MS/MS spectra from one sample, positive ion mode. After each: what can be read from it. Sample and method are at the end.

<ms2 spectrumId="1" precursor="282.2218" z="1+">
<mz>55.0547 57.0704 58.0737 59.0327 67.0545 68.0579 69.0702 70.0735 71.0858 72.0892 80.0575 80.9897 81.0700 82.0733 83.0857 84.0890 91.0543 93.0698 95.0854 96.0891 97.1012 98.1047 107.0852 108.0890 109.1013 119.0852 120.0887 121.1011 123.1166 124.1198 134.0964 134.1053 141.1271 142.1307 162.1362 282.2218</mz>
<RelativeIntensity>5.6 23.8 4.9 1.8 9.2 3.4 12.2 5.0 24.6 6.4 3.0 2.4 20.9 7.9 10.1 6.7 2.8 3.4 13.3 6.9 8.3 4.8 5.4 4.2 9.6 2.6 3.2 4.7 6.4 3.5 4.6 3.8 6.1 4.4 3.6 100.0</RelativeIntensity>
<ann>"C4H7+" "C4H9+" "" "" "C5H7+" "" "C5H9+" "" "C5H11+" "" "" "" "C6H9+" "" "C6H11+" "" "C7H7+" "C7H9+" "C7H11+" "" "C7H13+" "" "C8H11+" "" "C8H13+" "C9H11+" "" "" "C9H15+" "" "C9H12N+" "" "" "" "" "C20H28N+ precursor"</ann>
</ms2>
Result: Composition C20H28N+; not identified further. Confidence 0.99. tR 8.2 min.

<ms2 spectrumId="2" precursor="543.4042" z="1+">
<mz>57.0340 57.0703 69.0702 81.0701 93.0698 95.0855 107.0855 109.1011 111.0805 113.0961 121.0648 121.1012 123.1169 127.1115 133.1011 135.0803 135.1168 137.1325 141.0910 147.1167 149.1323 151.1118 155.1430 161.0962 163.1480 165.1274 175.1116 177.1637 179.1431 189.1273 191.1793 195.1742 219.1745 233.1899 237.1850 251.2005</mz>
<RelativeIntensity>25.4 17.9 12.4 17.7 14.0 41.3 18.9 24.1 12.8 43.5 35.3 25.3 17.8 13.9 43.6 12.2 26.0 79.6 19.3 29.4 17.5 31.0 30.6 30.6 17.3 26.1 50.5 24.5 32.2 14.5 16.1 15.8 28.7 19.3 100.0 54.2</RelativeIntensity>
<ann>"C3H5O+" "C4H9+" "C5H9+" "C6H9+" "C7H9+" "C7H11+" "C8H11+" "C8H13+" "C7H11O+" "C7H13O+" "C8H9O+" "" "C9H15+" "C8H15O+" "C10H13+" "C9H11O+" "C10H15+" "C10H17+" "C8H13O2+" "C11H15+" "C11H17+" "C10H15O+" "C10H19O+" "C11H13O+" "C12H19+" "C11H17O+" "C12H15O+" "C13H21+" "C12H19O+" "C13H17O+" "C14H23+" "C13H23O+" "C15H23O+" "C16H25O+" "C15H25O2+" "C16H27O2+"</ann>
</ms2>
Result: Tentative composition C34H55O5+. Confidence 0.84. tR 7.9 min.

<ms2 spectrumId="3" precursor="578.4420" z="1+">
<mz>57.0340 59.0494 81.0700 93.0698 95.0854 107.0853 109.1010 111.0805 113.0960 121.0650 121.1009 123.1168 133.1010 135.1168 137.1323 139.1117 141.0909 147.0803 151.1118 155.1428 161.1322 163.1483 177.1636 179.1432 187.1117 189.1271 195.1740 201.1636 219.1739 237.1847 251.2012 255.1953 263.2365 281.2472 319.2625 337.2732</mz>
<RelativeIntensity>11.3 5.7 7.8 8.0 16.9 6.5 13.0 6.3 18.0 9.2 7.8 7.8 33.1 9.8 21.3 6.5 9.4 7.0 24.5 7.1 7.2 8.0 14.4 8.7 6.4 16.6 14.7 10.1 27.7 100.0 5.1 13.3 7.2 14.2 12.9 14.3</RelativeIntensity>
<ann>"C3H5O+" "C3H7O+" "C6H9+" "C7H9+" "C7H11+" "C8H11+" "C8H13+" "C7H11O+" "C7H13O+" "C8H9O+" "" "C9H15+" "C10H13+" "C10H15+" "C10H17+" "C9H15O+" "C8H13O2+" "C10H11O+" "C10H15O+" "C10H19O+" "C12H17+" "C12H19+" "C13H21+" "C12H19O+" "C13H15O+" "C13H17O+" "C13H23O+" "C15H21+" "C15H23O+" "C15H25O2+" "C16H27O2+" "C15H27O3+" "C18H31O+" "C18H33O2+" "C21H35O2+" "C21H37O3+"</ann>
</ms2>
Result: Ion C34H60NO6+, likely [M+NH4]+ of C34H56O6; structure open. Confidence 0.80. tR 7.9 min.

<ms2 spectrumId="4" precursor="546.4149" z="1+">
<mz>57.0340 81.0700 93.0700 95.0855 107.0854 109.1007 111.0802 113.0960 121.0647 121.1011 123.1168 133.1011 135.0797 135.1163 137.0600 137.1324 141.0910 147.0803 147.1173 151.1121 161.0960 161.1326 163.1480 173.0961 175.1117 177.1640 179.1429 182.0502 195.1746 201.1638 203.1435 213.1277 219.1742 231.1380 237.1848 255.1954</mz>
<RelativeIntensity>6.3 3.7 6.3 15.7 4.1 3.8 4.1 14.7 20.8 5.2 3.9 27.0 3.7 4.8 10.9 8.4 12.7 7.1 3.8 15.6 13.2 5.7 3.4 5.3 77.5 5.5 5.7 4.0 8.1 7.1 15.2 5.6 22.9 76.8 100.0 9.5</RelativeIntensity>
<ann>"C3H5O+" "" "C7H9+" "C7H11+" "C8H11+" "" "C7H11O+" "C7H13O+" "C8H9O+" "" "" "C10H13+" "" "C10H15+" "C8H9O2+" "C10H17+" "C8H13O2+" "C10H11O+" "" "C10H15O+" "C11H13O+" "C12H17+" "" "C12H13O+" "C12H15O+" "C13H21+" "C12H19O+" "" "C13H23O+" "C15H21+" "C14H19O+" "C15H17O+" "C15H23O+" "C15H19O2+" "C15H25O2+" "C15H27O3+"</ann>
</ms2>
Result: Composition C33H56NO5+; not identified further. Confidence 0.94. tR 7.9 min.

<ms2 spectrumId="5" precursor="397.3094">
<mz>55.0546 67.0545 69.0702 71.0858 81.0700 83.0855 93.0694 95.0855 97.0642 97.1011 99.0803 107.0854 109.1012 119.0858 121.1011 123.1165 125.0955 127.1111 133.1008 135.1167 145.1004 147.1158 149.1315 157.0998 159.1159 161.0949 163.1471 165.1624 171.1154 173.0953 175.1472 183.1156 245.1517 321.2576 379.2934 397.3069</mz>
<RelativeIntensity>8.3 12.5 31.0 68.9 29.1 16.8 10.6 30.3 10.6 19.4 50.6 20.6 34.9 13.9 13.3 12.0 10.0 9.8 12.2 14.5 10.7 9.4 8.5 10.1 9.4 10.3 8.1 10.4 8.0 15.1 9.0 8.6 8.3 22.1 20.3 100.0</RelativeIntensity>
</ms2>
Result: Unassigned. tR 8.1 min.

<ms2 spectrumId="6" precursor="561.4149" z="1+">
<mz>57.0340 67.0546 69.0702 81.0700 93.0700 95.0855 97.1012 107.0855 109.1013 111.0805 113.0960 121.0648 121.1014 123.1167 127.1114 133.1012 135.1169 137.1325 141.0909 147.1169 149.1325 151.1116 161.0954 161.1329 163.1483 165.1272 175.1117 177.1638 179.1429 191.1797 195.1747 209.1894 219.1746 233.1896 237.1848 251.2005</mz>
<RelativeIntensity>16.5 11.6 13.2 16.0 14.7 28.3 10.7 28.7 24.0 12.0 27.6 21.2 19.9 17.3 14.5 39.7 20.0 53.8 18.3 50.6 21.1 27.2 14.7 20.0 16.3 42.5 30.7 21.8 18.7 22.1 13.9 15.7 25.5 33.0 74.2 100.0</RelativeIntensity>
<ann>"C3H5O+" "C5H7+" "C5H9+" "C6H9+" "C7H9+" "C7H11+" "C7H13+" "C8H11+" "C8H13+" "C7H11O+" "C7H13O+" "C8H9O+" "" "C9H15+" "C8H15O+" "C10H13+" "C10H15+" "C10H17+" "C8H13O2+" "C11H15+" "C11H17+" "C10H15O+" "C11H13O+" "C12H17+" "C12H19+" "C11H17O+" "C12H15O+" "C13H21+" "C12H19O+" "C14H23+" "C13H23O+" "C14H25O+" "C15H23O+" "C16H25O+" "C15H25O2+" "C16H27O2+"</ann>
</ms2>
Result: Composition C34H57O6+; not identified further. Confidence 0.94. tR 8.0 min.

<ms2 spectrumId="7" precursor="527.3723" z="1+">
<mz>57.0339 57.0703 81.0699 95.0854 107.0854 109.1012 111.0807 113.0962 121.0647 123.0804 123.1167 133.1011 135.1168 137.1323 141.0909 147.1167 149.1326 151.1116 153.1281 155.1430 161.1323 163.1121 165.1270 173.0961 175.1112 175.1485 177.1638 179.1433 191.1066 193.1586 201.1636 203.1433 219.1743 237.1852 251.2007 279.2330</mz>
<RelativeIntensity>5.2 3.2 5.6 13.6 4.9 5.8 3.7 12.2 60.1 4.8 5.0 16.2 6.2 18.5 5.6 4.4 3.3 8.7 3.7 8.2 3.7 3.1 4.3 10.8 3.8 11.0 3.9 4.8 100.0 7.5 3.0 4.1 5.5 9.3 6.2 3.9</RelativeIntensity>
<ann>"C3H5O+" "" "C6H9+" "C7H11+" "C8H11+" "C8H13+" "" "C7H13O+" "C8H9O+" "C8H11O+" "C9H15+" "C10H13+" "C10H15+" "C10H17+" "C8H13O2+" "C11H15+" "" "C10H15O+" "" "C10H19O+" "" "" "C11H17O+" "C12H13O+" "" "C13H19+" "" "C12H19O+" "C12H15O2+" "C13H21O+" "" "C14H19O+" "C15H23O+" "C15H25O2+" "C16H27O2+" ""</ann>
</ms2>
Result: Level 4: C33H51O5+. tR 8.1 min.

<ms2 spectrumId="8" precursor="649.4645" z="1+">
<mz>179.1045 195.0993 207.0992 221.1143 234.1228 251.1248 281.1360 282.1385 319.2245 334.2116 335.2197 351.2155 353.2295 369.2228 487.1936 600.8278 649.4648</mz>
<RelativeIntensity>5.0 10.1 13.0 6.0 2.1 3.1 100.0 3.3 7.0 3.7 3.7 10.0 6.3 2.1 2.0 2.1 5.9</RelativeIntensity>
<ann>"C9H16NaO2+" "C9H16NaO3+" "C10H16NaO3+" "C11H18NaO3+" "" "" "C13H22NaO5+" "" "C18H32NaO3+" "" "" "C20H31O5+" "C18H34NaO5+" "" "" "" "C36H66NaO8+ precursor"</ann>
</ms2>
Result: Ion C36H66NaO8+, likely [M+Na]+ of C36H66O8; structure open. Likely class: Fatty Acyls. Confidence 0.91. tR 8.1 min.
Candidates for C36H66O8 [M+Na]+, with the chance of each: CCCCCC=CCC(O)C(O)CCCCCCCC(=O)OOOC(=O)CCCCCCCC=CCC(O)CCCCCC (in silico), p=10%; something else, p=90%

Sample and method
Source given for the study: environmental samples
Mass spectrometer: Q Exactive
Preparation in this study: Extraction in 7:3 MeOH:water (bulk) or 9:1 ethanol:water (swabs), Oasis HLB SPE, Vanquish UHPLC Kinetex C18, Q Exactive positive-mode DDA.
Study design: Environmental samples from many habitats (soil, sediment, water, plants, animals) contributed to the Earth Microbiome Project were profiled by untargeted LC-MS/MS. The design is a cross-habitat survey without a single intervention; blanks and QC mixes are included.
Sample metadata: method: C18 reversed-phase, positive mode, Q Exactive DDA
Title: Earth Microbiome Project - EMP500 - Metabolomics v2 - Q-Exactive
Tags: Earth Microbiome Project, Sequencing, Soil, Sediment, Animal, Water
